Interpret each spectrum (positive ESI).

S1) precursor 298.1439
70.0655 ... 2; 91.0549 ... 68 C7H7+; 92.0580 ... 5; 119.0861 ... 20 C9H11+; 120.0889 ... 2; 136.1123 ... 6 C9H14N+; 153.0703 ... 2; 175.0759 ... 6 C11H11O2+; 181.0661 ... 4 C13H9O+; 187.0756 ... 12 C12H11O2+; 200.0809 ... 2; 202.0874 ... 3; 212.1076 ... 18 C14H14NO+; 221.0853 ... 2; 224.1068 ... 5 C15H14NO+; 226.0876 ... 7 C14H12NO2+; 240.1030 ... 3; 241.1098 ... 23 C15H15NO2+•; 254.1180 ... 2; 256.1341 ... 21 C16H18NO2+; 266.1177 ... 2; 298.1443 ... 100 C18H20NO3+ precursor
-> The ion is C18H20NO3+. (p = 1.00).
Candidates, with the chance of each: oxycodone, COc1ccc2c3c1OC1C(=O)CCC4(O)C(C2)N(C)CCC314 as [M+H-H2O]+, p=0.30; CC(Cc1ccccc1)NC(=O)C=Cc1ccc(O)c(O)c1 as [M+H]+, p=0.20; none of these, p=0.50

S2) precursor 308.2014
98.0971 ... 1 C6H12N+; 140.1076 ... 2 C8H14NO+ from *OC1CC2CCC(C1)N2C; 142.1231 ... 3 C8H16NO+ from *OC1CC2CCC(C1)N2C; 152.0624 ... 3; 165.0703 ... 6 C13H9+; 167.0859 ... 69 C13H11+ from *C(c1ccccc1)c1ccccc1; 308.2014 ... 100 C21H26NO+ precursor
-> Putatively benztropine (C21H25NO, [M+H]+): CN1C2CCC1CC(OC(c1ccccc1)c1ccccc1)C2. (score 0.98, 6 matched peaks).

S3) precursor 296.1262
134.0969 ... 100 C9H12N+ from *C(CCN)c1ccccc1; 135.0997 ... 9; 209.1244 ... 3; 296.1264 ... 67 C16H17F3NO+ precursor
-> [M+H]+ of C16H16F3NO: Norfluoxetine, NCCC(Oc1ccc(C(F)(F)F)cc1)c1ccccc1. (p = 0.95).
Candidates for C16H16F3NO [M+H]+, with the chance of each: Norfluoxetine, NCCC(Oc1ccc(C(F)(F)F)cc1)c1ccccc1, p=0.95; none of these, p=0.05

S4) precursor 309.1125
77.0393 ... 2; 91.0551 ... 4 C7H7+; 93.0345 ... 2; 100.1130 ... 2; 121.0293 ... 22 C7H5O2+; 129.0703 ... 5 C10H9+; 131.0501 ... 3; 147.0811 ... 14 C10H11O+; 155.0862 ... 9 C12H11+; 163.0396 ... 100 C9H7O3+; 164.0427 ... 9; 165.0700 ... 3; 167.0860 ... 3; 173.0242 ... 21; 178.0783 ... 3; 183.0810 ... 8 C13H11O+; 223.0764 ... 5 C15H11O2+; 251.0712 ... 71 C16H11O3+; 309.1131 ... 41 C19H17O4+ precursor
-> Ion C19H17O4+, likely [M+H]+ of C19H16O4; structure open. (p = 0.97).

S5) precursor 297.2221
81.0708 ... 6 C6H9+; 95.0864 ... 7 C7H11+; 97.0656 ... 100 C6H9O+; 98.0688 ... 6; 105.0706 ... 6 C8H9+; 107.0863 ... 6 C8H11+; 109.0655 ... 97 C7H9O+; 110.0689 ... 8; 119.0865 ... 8 C9H11+; 121.1021 ... 6 C9H13+; 123.0814 ... 12 C8H11O+; 131.0861 ... 6 C10H11+; 133.1018 ... 7 C10H13+; 145.1017 ... 8 C11H13+; 147.1180 ... 6 C11H15+; 157.1018 ... 6 C12H13+; 159.1176 ... 8 C12H15+; 171.1178 ... 7 C13H15+; 173.1328 ... 7 C13H17+; 255.2115 ... 6 C19H27+; 279.2115 ... 9 C21H27+; 297.2221 ... 22 C21H29O+ precursor
-> Ion C21H29O+, likely [M+H]+ of C21H28O; structure open. (p = 0.84).
Candidates, with the chance of each: C=CC1=CCC2C3CC=C4CC(=O)CCC4(C)C3CC(C)C12 as [M+H]+, p=0.09; progesterone, CC(=O)C1CCC2C3CCC4=CC(=O)CCC4(C)C3CCC12C as [M+H-H2O]+, p=0.07; C#CC1CCC2C3CC=C4CC(=O)CCC4(C)C3CCC12C as [M+H]+ (in silico), p=0.05; none of these, p=0.79

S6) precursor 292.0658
91.0545 ... 5 C7H7+; 122.9996 ... 12 C7H4Cl+; 128.0622 ... 3; 129.0699 ... 21 C10H9+; 158.9764 ... 100 C7H5Cl2+; 159.9797 ... 6; 160.9734 ... 62; 161.9765 ... 4; 162.9705 ... 8; 275.0390 ... 23 C16H13Cl2+; 277.0361 ... 16
-> The ion is C16H16Cl2N+. (p = 0.99).

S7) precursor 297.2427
79.0556 ... 22; 81.0706 ... 80 C6H9+; 93.0703 ... 58 C7H9+; 95.0863 ... 100 C7H11+; 105.0707 ... 60 C8H9+; 107.0860 ... 69 C8H11+; 109.0662 ... 21; 109.1021 ... 82 C8H13+; 115.0874 ... 87; 133.1013 ... 66 C10H13+; 135.1169 ... 67 C10H15+; 143.0865 ... 35 C11H11+; 145.1013 ... 52 C11H13+; 147.1169 ... 55 C11H15+; 149.1309 ... 32; 155.0847 ... 19; 159.1161 ... 47; 161.1326 ... 44 C12H17+; 163.1130 ... 20 C11H15O+; 185.1328 ... 22; 199.1459 ... 24; 279.2324 ... 80 C18H31O2+
-> The ion is C18H33O3+. (p = 1.00).

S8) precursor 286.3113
69.0702 ... 28 C5H9+; 111.1177 ... 100 C8H15+; 112.1217 ... 8; 127.0066 ... 20; 283.2617 ... 23
-> The ion is C18H40NO+. (p = 0.92).

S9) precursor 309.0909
119.0491 ... 1; 129.0453 ... 2; 131.0605 ... 1 C8H7N2+; 138.0103 ... 1 C7H5ClN+; 163.0057 ... 1; 172.0866 ... 1 C10H10N3+; 205.0765 ... 13 C14H9N2+; 216.0682 ... 1; 224.0258 ... 2 C14H7ClN+; 226.0373 ... 1; 227.0493 ... 2 C14H10ClN+•; 241.0524 ... 5 C14H10ClN2+; 243.0505 ... 1; 245.1060 ... 2; 251.0367 ... 3 C15H8ClN2+; 255.0683 ... 1 C15H12ClN2+; 264.0579 ... 1; 273.1162 ... 1; 274.1214 ... 13 C17H14N4+•; 281.0714 ... 21 C16H12ClN3+•; 283.0695 ... 6; 309.0900 ... 100 C17H14ClN4+ precursor
-> [M+H]+ of C17H13ClN4. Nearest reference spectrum alprazolam, Cc1nnc2n1-c1ccc(Cl)cc1C(c1ccccc1)=NC2; the fit is partial, so an isomer is as likely. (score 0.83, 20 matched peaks).

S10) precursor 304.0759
93.0451 ... 33 C5H5N2+; 100.1124 ... 31; 103.0546 ... 97 C8H7+; 104.0583 ... 8; 107.0496 ... 5 C7H7O+; 120.0562 ... 14 C6H6N3+; 121.0398 ... 28 C6H5N2O+; 148.0220 ... 11 C8H6NS+; 149.0066 ... 5 C8H5OS+; 150.0665 ... 25 C7H8N3O+; 166.0325 ... 5 C8H8NOS+; 167.0163 ... 100 C8H7O2S+; 168.0195 ... 12; 183.0938 ... 4; 184.0432 ... 5 C8H10NO2S+; 211.0872 ... 5 C13H11N2O+; 222.1025 ... 9 C14H12N3+; 240.1134 ... 6 C14H14N3O+; 256.1082 ... 11 C14H14N3O2+; 258.0690 ... 5 C13H12N3OS+; 286.0650 ... 80 C14H12N3O2S+; 304.0754 ... 41 C14H14N3O3S+ precursor
-> Formula only (level 4): C14H13N3O3S, [M+H]+.

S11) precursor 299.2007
91.0547 ... 5 C7H7+; 93.0704 ... 4 C7H9+; 105.0703 ... 7 C8H9+; 107.0862 ... 4 C8H11+; 109.0653 ... 24 C7H9O+; 117.0701 ... 4 C9H9+; 119.0860 ... 9 C9H11+; 129.0702 ... 5 C10H9+; 131.0859 ... 7 C10H11+; 133.1015 ... 4 C10H13+; 135.0809 ... 5 C9H11O+; 143.0857 ... 7 C11H11+; 145.1016 ... 8 C11H13+; 155.0860 ... 4 C12H11+; 157.1014 ... 6 C12H13+; 159.1170 ... 4 C12H15+; 169.1012 ... 5 C13H13+; 171.1170 ... 7 C13H15+; 223.1479 ... 4 C17H19+; 231.1746 ... 7 C16H23O+; 281.1901 ... 5 C20H25O+; 299.2009 ... 100 C20H27O2+ precursor
-> The ion is C20H27O2+. (p = 1.00).

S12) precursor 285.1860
100.1119 ... 24; 105.0703 ... 15 C8H9+; 128.0623 ... 22 C10H8+•; 131.0854 ... 15 C10H11+; 143.0858 ... 50 C11H11+; 145.1012 ... 21 C11H13+; 155.0854 ... 20 C12H11+; 157.1017 ... 27 C12H13+; 159.1173 ... 24 C12H15+; 169.1015 ... 29 C13H13+; 171.1172 ... 19 C13H15+; 173.1328 ... 45 C13H17+; 183.1167 ... 18 C14H15+; 197.1320 ... 14 C15H17+; 199.1484 ... 100 C15H19+; 223.1487 ... 13 C17H19+; 225.1636 ... 60 C17H21+; 239.1798 ... 11 C18H23+; 243.1748 ... 25 C17H23O+; 249.1642 ... 15 C19H21+; 267.1750 ... 19 C19H23O+; 285.1855 ... 36 C19H25O2+ precursor
-> The ion is C19H25O2+. (p = 1.00).
Candidates for C19H28O4 [M+H-2H2O]+, with the chance of each: Monacolin J, CC1C=C2C=CC(C)C(CCC3CC(O)CC(=O)O3)C2C(O)C1, p=0.23; none of these, p=0.77
